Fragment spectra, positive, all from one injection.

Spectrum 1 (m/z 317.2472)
67.0545:8[C5H7+] 69.0702:10[C5H9+] 81.0700:12[C6H9+] 83.0856:6[C6H11+] 95.0855:10[C7H11+] 109.1012:5[C8H13+] 123.0440:100[C7H7O2+] 149.0597:15[C9H9O2+] 163.0753:11[C10H11O2+] 317.2470:14[C21H33O2+ precursor]
Call: Ion formula C21H33O2+; adduct and structure open. Estimated probability 1.00. RT 915 s.

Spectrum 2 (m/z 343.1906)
95.0855:6[C7H11+] 137.1325:9[C10H17+] 179.1431:6[C12H19O+] 219.0653:10[C12H11O4+] 231.1014:7[C14H15O3+] 233.0809:27[C13H13O4+] 259.0962:100[C15H15O4+] 260.0994:8 261.1118:7[C15H17O4+] 343.1905:38[C21H27O4+ precursor]
Call: Ion C21H27O4+, likely [M+H]+ of C21H26O4; structure open. Estimated probability 0.96. RT 896 s.
Structure candidates for C21H26O4 [M+H]+, most likely first: COc1cc(C)c2c3c(c(=O)oc2c1)C(C)(CCC=C(C)C)C(C)O3 (in silico): 0.18 | C=CC(C)(CCC=C(C)C)c1c(OC)cc(OC)c2ccc(=O)oc12 (in silico): 0.03 | none of these: 0.79

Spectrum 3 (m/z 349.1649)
195.0290:4[C9H7O5+] 219.0653:10[C12H11O4+] 225.0909:14 233.0806:42[C13H13O4+] 275.1273:100[C16H19O4+] 276.1300:8 317.1380:68[C18H21O5+] 318.1419:6 349.1663:8[C19H25O6+ precursor]
Call: Ion formula C19H25O6+; adduct and structure open. Possibly formed in the source. Estimated probability 0.99. RT 913 s.

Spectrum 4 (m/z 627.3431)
69.0702:23[C5H9+] 84.0808:9[C5H10N+] 86.0965:37[C5H12N+] 89.0598:8 112.0757:100[C6H10NO+] 135.0440:30[C8H7O2+] 161.0600:9[C10H9O2+] 366.2054:10[C23H28NO3+] 514.2568:7[C32H36NO5+] 627.3437:16[C38H47N2O6+ precursor]
Call: Ion C38H47N2O6+, likely [M+H]+ of C38H46N2O6; structure open. Estimated probability 0.92. RT 906 s.
Structure candidates for C38H46N2O6 [M+H]+, most likely first: O=C(C=CC1C(CCCCC=Cc2ccc3c(c2)OCO3)C(C(=O)N2CCCCC2)C1c1ccc2c(c1)OCO2)N1CCCCC1: 0.30 | O=C(C=CC1C(CCCCC=Cc2cccc3c2OCO3)C(C(=O)N2CCCCC2)C1c1cccc2c1OCO2)N1CCCCC1: 0.05 | none of these: 0.65

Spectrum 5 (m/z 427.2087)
71.8933:1 120.0811:1 153.0414:1 250.1286:1 297.1078:1 306.6820:1 371.1464:13[C19H24NaO6+] 372.1498:2 396.4857:1 427.2091:100[C23H32NaO6+ precursor]
Call: Ion C23H32NaO6+, likely [M+Na]+ of C23H32O6; structure open. This ion alone may not settle the call. Estimated probability 0.92. RT 909 s.

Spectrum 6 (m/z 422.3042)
69.0700:4[C5H9+] 91.0542:28[C7H7+] 120.0807:10[C8H10N+] 143.0855:3[C11H11+] 150.0920:7[C9H12NO+] 156.1746:11[C10H22N+] 286.2523:65[C20H32N+] 287.2569:4 304.2629:54[C20H34NO+] 422.3053:100[C28H40NO2+ precursor]
Call: Ion formula C28H40NO2+; adduct and structure open. Estimated probability 0.92. RT 914 s.

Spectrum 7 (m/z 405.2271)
219.0650:5[C12H11O4+] 233.0807:25[C13H13O4+] 275.1274:93[C16H19O4+] 276.1308:9 289.1428:3 317.1380:100[C18H21O5+] 318.1413:11 331.1897:6[C20H27O4+] 349.1079:5 349.1646:28[C19H25O6+]
Call: Ion C23H33O6+, likely [M+H]+ of C23H32O6; structure open. Class: Benzopyrans. Estimated probability 0.99. RT 912 s.
Structure candidates for C23H32O6 [M+H]+, most likely first: CCCC(CC(=O)OC)c1c(O)c(CC=C(C)C)c(O)c2c1OC(C)C(C)C2=O: 0.16 | CCCC(CC(=O)OC)c1c2c(c(O)c3c1OC(C)C(C)C3=O)CCC(C)(C)O2: 0.08 | none of these: 0.76

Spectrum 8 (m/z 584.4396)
57.0705:16[C4H9+] 71.0861:17[C5H11+] 73.0287:61[C3H5O2+] 85.1014:6[C6H13+] 89.0598:100[C4H9O2+] 133.0860:43[C6H13O3+] 177.1127:21[C8H17O4+] 210.1838:4 319.9402:5 371.2301:7
Call: Ion C29H62NO10+, likely [M+NH4]+ of C29H58O10; structure open. Estimated probability 0.97. RT 901 s.
Structure candidates for C29H58O10 [M+NH4]+, most likely first: CCCCCCCCCCCC1OCC(COCCOCCOCCOCCOCCOCCOCCO)O1: 0.07 | CCCCCCCCCCCCOCCOCCOCCOCCOCCOCCOCCOCCOC=O (in silico): 0.06 | CCCCCCCCCCOCCOCCOCCOCCOCCOCCOCCOCCC(=O)OCC: 0.04 | none of these: 0.83

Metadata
MS platform: Q-Exactive plus
Study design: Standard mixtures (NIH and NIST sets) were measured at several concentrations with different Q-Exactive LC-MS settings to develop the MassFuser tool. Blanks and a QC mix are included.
This injection: method: MS1 resolution 17K, TOP8; material: NIH standard mixture; dose: concentration level 1; run type: standard
Project: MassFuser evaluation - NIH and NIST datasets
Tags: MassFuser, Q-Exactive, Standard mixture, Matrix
